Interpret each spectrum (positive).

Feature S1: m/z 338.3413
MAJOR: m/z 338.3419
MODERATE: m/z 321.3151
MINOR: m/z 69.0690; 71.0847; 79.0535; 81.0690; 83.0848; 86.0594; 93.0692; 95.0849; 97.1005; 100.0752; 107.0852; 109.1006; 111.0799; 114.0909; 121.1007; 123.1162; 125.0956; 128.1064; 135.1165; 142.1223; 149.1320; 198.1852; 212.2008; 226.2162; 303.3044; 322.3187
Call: Composition C22H44NO+; not identified further. Class: Fatty Acyls. tR 18.9 min.
Assigned peaks: 69.0690 = C5H9+; 71.0847 = C5H11+; 79.0535 = C6H7+; 81.0690 = C6H9+; 83.0848 = C6H11+; 86.0594 = C4H8NO+; 93.0692 = C7H9+; 95.0849 = C7H11+; 97.1005 = C7H13+; 100.0752 = C5H10NO+; 107.0852 = C8H11+; 109.1006 = C8H13+; 111.0799 = C7H11O+; 114.0909 = C6H12NO+; 121.1007 = C9H13+; 123.1162 = C9H15+; 125.0956 = C8H13O+; 128.1064 = C7H14NO+; 135.1165 = C10H15+; 142.1223 = C8H16NO+; 149.1320 = C11H17+; 198.1852 = C12H24NO+; 212.2008 = C13H26NO+; 226.2162 = C14H28NO+; 303.3044 = C22H39+ loss of H2O + NH3; 321.3151 = C22H41O+ loss of NH3; 338.3419 = precursor

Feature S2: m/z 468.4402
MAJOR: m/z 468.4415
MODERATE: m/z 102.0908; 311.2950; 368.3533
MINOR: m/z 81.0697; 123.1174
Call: Composition C29H58NO3+; not identified further. tR 15.8 min.
Assigned peaks: 81.0697 = C6H9+; 102.0908 = C5H12NO+; 123.1174 = C9H15+; 311.2950 = C20H39O2+; 368.3533 = C23H46NO2+; 468.4415 = precursor
Chance of each structure for C29H57NO3 [M+H]+: CCCCCCCCCCCCCCCCCC(=O)OCCN1C(C)(C)CC(O)CC1(C)C: 0.33; CCCCCCCCCCCCCCCCCCOC(=O)CN1C(C)(C)CC(O)CC1(C)C: 0.03; something else: 0.64

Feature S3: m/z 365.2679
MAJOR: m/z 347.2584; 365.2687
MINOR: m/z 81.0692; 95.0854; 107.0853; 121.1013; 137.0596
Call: Likely formula C22H36O4 ([M+H]+, ion C22H37O4+). tR 15.2 min.
Assigned peaks: 81.0692 = C6H9+; 95.0854 = C7H11+; 107.0853 = C8H11+; 121.1013 = C9H13+; 137.0596 = C8H9O2+; 347.2584 = C22H35O3+ loss of H2O; 365.2687 = precursor

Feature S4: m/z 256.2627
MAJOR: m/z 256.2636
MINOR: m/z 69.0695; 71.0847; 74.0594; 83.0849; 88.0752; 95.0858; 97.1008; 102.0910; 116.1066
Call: [M+H]+ of C16H33NO. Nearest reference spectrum Palmitamide, C(C)CCCCCCCCCCCCCC(N)=O; the fit is partial, so an isomer is as likely. Lipid shorthand: FA 16:0 amide. Chain, branch and double-bond positions are not determined. Class: Lipids and lipid-like molecules > Fatty Acyls. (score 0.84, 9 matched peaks). tR 15.5 min.
Assigned peaks: 69.0695 = C5H9+; 71.0847 = C5H11+; 74.0594 = C3H8NO+; 83.0849 = C6H11+; 88.0752 = C4H10NO+; 95.0858 = C7H11+; 97.1008 = C7H13+; 102.0910 = C5H12NO+; 116.1066 = C6H14NO+; 256.2636 = precursor

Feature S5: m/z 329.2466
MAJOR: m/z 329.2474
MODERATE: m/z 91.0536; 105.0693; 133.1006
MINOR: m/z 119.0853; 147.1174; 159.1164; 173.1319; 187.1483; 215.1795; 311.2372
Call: Composition C22H33O2+; not identified further. tR 15.8 min.
Assigned peaks: 91.0536 = C7H7+; 105.0693 = C8H9+; 119.0853 = C9H11+; 133.1006 = C10H13+; 147.1174 = C11H15+; 159.1164 = C12H15+; 173.1319 = C13H17+; 187.1483 = C14H19+; 215.1795 = C16H23+; 311.2372 = C22H31O+ loss of H2O; 329.2474 = precursor

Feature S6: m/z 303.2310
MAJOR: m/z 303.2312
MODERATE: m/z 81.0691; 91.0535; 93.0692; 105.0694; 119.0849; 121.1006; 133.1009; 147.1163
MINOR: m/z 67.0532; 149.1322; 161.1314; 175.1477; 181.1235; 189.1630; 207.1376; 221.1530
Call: Composition C20H31O2+; not identified further. tR 15.2 min.
Assigned peaks: 67.0532 = C5H7+; 81.0691 = C6H9+; 91.0535 = C7H7+; 93.0692 = C7H9+; 105.0694 = C8H9+; 119.0849 = C9H11+; 121.1006 = C9H13+; 133.1009 = C10H13+; 147.1163 = C11H15+; 149.1322 = C11H17+; 161.1314 = C12H17+; 175.1477 = C13H19+; 189.1630 = C14H21+; 207.1376 = C13H19O2+ loss of C7H12; 221.1530 = C14H21O2+ loss of C6H10; 303.2312 = precursor

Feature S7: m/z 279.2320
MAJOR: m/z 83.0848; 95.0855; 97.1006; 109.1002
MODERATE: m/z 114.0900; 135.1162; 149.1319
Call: Likely formula C18H30O2 ([M+H]+, ion C18H31O2+). tR 15.9 min.
Assigned peaks: 83.0848 = C6H11+; 95.0855 = C7H11+; 97.1006 = C7H13+; 109.1002 = C8H13+; 135.1162 = C10H15+; 149.1319 = C11H17+

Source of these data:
Organism: Montastraea cavernosa
Mass spectrometer: impact II
Preparation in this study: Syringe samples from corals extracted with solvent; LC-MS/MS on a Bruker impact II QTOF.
This injection: treatment: control paste; material: coral syringe sample
Data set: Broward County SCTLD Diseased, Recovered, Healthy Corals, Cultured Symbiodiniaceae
